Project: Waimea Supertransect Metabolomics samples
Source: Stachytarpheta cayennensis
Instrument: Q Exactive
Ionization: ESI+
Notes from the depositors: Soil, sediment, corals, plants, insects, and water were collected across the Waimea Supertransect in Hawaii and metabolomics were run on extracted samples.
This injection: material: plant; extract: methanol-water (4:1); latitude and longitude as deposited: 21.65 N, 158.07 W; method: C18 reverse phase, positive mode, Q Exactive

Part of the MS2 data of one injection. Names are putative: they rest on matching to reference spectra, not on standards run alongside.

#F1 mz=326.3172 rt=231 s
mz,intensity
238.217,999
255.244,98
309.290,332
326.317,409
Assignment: Likely formula C19H39N3O ([M+H]+, ion C19H40N3O+). Estimated probability 0.98.
Assigned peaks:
238.217 C15H28NO+ (C4H12N2 lost)
255.244 C15H31N2O+ (C4H9N lost)
309.290 C19H37N2O+ (NH3 lost)
326.317 C19H40N3O+ (precursor)

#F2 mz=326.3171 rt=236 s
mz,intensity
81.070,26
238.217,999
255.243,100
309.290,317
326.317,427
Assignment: Likely formula C19H39N3O ([M+H]+, ion C19H40N3O+). Estimated probability 0.98.
Assigned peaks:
238.217 C15H28NO+ (C4H12N2 lost)
326.317 C19H40N3O+ (precursor)

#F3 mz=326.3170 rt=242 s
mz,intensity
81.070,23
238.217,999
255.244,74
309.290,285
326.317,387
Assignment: Likely formula C19H39N3O ([M+H]+, ion C19H40N3O+). Class: Carboximidic acids and derivatives. Estimated probability 0.98.
Assigned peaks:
238.217 C15H28NO+ (C4H12N2 lost)
255.244 C15H31N2O+ (C4H9N lost)
309.290 C19H37N2O+ (NH3 lost)
326.317 C19H40N3O+ (precursor)

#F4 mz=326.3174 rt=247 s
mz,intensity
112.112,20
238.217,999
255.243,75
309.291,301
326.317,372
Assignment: Likely formula C19H39N3O ([M+H]+, ion C19H40N3O+). Class: Carboximidic acids and derivatives. Estimated probability 0.98.
Assigned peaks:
238.217 C15H28NO+ (C4H12N2 lost)
255.243 C15H31N2O+ (C4H9N lost)
309.291 C19H37N2O+ (NH3 lost)
326.317 C19H40N3O+ (precursor)

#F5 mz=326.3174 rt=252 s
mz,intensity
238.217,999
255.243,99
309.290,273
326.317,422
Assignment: Likely formula C19H39N3O ([M+H]+, ion C19H40N3O+). Estimated probability 0.98.
Assigned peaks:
238.217 C15H28NO+ (C4H12N2 lost)
255.243 C15H31N2O+ (C4H9N lost)
309.290 C19H37N2O+ (NH3 lost)
326.317 C19H40N3O+ (precursor)

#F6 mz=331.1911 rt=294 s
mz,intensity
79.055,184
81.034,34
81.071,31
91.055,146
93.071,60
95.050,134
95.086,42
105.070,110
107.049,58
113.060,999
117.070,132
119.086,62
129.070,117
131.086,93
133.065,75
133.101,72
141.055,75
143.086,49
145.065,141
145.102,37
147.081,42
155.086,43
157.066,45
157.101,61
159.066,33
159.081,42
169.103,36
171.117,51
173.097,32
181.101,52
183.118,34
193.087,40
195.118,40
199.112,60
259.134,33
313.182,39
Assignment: Ion formula C20H27O4+; adduct and structure open. Estimated probability 1.00.
Assigned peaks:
79.055 C6H7+
91.055 C7H7+
93.071 C7H9+
95.050 C6H7O+
95.086 C7H11+
105.070 C8H9+
107.049 C7H7O+
113.060 C6H9O2+
117.070 C9H9+
119.086 C9H11+
129.070 C10H9+
131.086 C10H11+
133.065 C9H9O+
133.101 C10H13+
141.055 C7H9O3+
143.086 C11H11+
145.065 C10H9O+
147.081 C10H11O+
155.086 C12H11+
157.066 C11H9O+
157.101 C12H13+
159.081 C11H11O+
171.117 C13H15+
181.101 C14H13+
193.087 C11H13O3+
195.118 C15H15+
199.112 C14H15O+

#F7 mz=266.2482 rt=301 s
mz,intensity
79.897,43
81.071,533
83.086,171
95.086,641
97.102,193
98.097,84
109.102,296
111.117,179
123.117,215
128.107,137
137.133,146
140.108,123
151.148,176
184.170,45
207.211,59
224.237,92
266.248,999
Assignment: Ion formula C17H32NO+; adduct and structure open. Estimated probability 0.99.
Assigned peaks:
81.071 C6H9+
83.086 C6H11+
95.086 C7H11+
97.102 C7H13+
98.097 C6H12N+
109.102 C8H13+
111.117 C8H15+
123.117 C9H15+
128.107 C7H14NO+
137.133 C10H17+
140.108 C8H14NO+
151.148 C11H19+
184.170 C11H22NO+ (C6H10 lost)
224.237 C15H30N+ (C2H2O lost)
266.248 C17H32NO+ (precursor)

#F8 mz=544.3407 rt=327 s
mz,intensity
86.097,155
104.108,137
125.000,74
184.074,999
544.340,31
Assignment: Level 3: LPC 20:4 | C28H50NO7P | [M+H]+. Double-bond position and branching are not determined.
Assigned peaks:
86.097 C5H12N+
104.108 C5H14NO+
125.000 C2H6O4P+
184.074 C5H15NO4P+
544.340 C28H51NO7P+ (precursor)

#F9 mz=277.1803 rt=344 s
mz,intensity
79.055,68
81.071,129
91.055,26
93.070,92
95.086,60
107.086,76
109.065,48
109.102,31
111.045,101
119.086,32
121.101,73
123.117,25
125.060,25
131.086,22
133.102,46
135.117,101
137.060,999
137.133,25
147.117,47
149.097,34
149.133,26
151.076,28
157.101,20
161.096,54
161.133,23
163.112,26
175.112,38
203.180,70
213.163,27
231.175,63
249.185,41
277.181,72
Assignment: Ion formula C17H25O3+; adduct and structure open. Estimated probability 1.00.
Assigned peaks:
79.055 C6H7+
81.071 C6H9+
93.070 C7H9+
95.086 C7H11+
107.086 C8H11+
109.065 C7H9O+
111.045 C6H7O2+
121.101 C9H13+
133.102 C10H13+
135.117 C10H15+
137.060 C8H9O2+
147.117 C11H15+
161.096 C11H13O+
203.180 C15H23+ (C2H2O3 lost)
231.175 C16H23O+ (CH2O2 lost)
249.185 C16H25O2+ (CO lost)
277.181 C17H25O3+ (precursor)

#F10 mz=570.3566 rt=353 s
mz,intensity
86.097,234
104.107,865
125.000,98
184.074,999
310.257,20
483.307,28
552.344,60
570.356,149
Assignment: Lipid: LPC 22:5 (C30H52NO7P, [M+H]+).
Assigned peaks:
86.097 C5H12N+
104.107 C5H14NO+
125.000 C2H6O4P+
184.074 C5H15NO4P+
570.356 C30H53NO7P+ (precursor)

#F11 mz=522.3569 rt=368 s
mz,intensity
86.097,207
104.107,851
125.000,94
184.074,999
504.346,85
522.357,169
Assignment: Lipid: LPC 18:1 (C26H52NO7P, [M+H]+).
Assigned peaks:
86.097 C5H12N+
104.107 C5H14NO+
125.000 C2H6O4P+
184.074 C5H15NO4P+
504.346 C26H51NO6P+ (H2O lost)
522.357 C26H53NO7P+ (precursor)

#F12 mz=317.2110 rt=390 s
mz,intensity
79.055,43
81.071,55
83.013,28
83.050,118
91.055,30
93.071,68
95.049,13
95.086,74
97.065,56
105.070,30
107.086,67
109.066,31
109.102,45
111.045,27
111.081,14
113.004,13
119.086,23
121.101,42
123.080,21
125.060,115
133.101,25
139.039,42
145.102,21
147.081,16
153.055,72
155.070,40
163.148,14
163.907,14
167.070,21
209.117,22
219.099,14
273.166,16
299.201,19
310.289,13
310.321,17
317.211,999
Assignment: Ion formula C20H29O3+; adduct and structure open. Estimated probability 0.99.
Assigned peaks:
79.055 C6H7+
81.071 C6H9+
83.013 C4H3O2+
83.050 C5H7O+
91.055 C7H7+
93.071 C7H9+
95.049 C6H7O+
95.086 C7H11+
97.065 C6H9O+
105.070 C8H9+
107.086 C8H11+
109.066 C7H9O+
109.102 C8H13+
111.045 C6H7O2+
111.081 C7H11O+
119.086 C9H11+
121.101 C9H13+
123.080 C8H11O+
125.060 C7H9O2+
133.101 C10H13+
139.039 C7H7O3+
145.102 C11H13+
147.081 C10H11O+
153.055 C8H9O3+
155.070 C8H11O3+
163.148 C12H19+
209.117 C12H17O3+
299.201 C20H27O2+ (H2O lost)
317.211 C20H29O3+ (precursor)

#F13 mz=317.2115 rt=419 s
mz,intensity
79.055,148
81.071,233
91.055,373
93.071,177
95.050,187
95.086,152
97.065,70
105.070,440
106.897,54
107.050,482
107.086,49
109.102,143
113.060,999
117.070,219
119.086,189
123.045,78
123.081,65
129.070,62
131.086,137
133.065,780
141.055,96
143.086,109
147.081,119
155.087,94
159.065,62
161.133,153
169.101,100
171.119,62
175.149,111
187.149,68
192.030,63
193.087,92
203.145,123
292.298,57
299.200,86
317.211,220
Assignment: Ion formula C20H29O3+; adduct and structure open. Estimated probability 0.99.
Assigned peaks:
79.055 C6H7+
81.071 C6H9+
91.055 C7H7+
93.071 C7H9+
95.050 C6H7O+
95.086 C7H11+
97.065 C6H9O+
105.070 C8H9+
107.050 C7H7O+
107.086 C8H11+
109.102 C8H13+
113.060 C6H9O2+
117.070 C9H9+
119.086 C9H11+
123.045 C7H7O2+
123.081 C8H11O+
129.070 C10H9+
131.086 C10H11+
133.065 C9H9O+
141.055 C7H9O3+
143.086 C11H11+
147.081 C10H11O+
155.087 C12H11+
161.133 C12H17+
169.101 C13H13+
175.149 C13H19+
187.149 C14H19+
193.087 C11H13O3+
203.145 C14H19O+
317.211 C20H29O3+ (precursor)

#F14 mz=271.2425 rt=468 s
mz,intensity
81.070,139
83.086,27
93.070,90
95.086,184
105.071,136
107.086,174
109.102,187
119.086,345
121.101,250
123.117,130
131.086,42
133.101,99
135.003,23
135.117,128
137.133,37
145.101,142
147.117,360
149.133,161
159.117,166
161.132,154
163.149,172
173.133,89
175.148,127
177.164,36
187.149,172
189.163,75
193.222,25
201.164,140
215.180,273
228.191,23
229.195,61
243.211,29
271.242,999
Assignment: Ion formula C20H31+; adduct and structure open. Estimated probability 0.99.
Assigned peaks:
81.070 C6H9+
83.086 C6H11+
93.070 C7H9+
95.086 C7H11+
105.071 C8H9+
107.086 C8H11+
109.102 C8H13+
119.086 C9H11+
121.101 C9H13+
123.117 C9H15+
131.086 C10H11+
133.101 C10H13+
135.117 C10H15+
137.133 C10H17+
145.101 C11H13+
147.117 C11H15+
149.133 C11H17+
159.117 C12H15+
161.132 C12H17+
163.149 C12H19+
173.133 C13H17+ (C7H14 lost)
175.148 C13H19+ (C7H12 lost)
177.164 C13H21+ (C7H10 lost)
187.149 C14H19+ (C6H12 lost)
201.164 C15H21+ (C5H10 lost)
215.180 C16H23+ (C4H8 lost)
229.195 C17H25+ (C3H6 lost)
243.211 C18H27+ (C2H4 lost)
271.242 C20H31+ (precursor)

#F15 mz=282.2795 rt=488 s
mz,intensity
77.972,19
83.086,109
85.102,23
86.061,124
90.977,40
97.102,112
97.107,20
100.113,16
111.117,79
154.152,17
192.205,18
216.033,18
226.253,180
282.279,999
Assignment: Ion formula C18H36NO+; adduct and structure open. Estimated probability 0.98.
Assigned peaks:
83.086 C6H11+
85.102 C6H13+
86.061 C4H8NO+
97.102 C7H13+
100.113 C6H14N+
111.117 C8H15+
226.253 C15H32N+ (C3H4O lost)
282.279 C18H36NO+ (precursor)

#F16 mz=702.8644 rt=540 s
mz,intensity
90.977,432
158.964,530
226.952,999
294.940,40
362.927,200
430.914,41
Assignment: No annotation.

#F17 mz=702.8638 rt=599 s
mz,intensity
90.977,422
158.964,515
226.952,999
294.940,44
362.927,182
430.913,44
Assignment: No annotation.

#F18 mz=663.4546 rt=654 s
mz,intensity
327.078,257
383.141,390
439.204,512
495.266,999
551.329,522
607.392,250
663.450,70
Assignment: [M+H]+ of Tris(2,4-di-tert-butylphenyl)phosphate (C42H63O4P); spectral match. C(C)(C)(C)c1cc(C(C)(C)C)ccc1OP(=O)(Oc1ccc(C(C)(C)C)cc1C(C)(C)C)Oc1ccc(C(C)(C)C)cc1C(C)(C)C.
Assigned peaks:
383.141 C22H24O4P+
439.204 C26H32O4P+
495.266 C30H40O4P+
551.329 C34H48O4P+
607.392 C38H56O4P+ (C4H8 lost)
663.450 C42H64O4P+ (precursor)
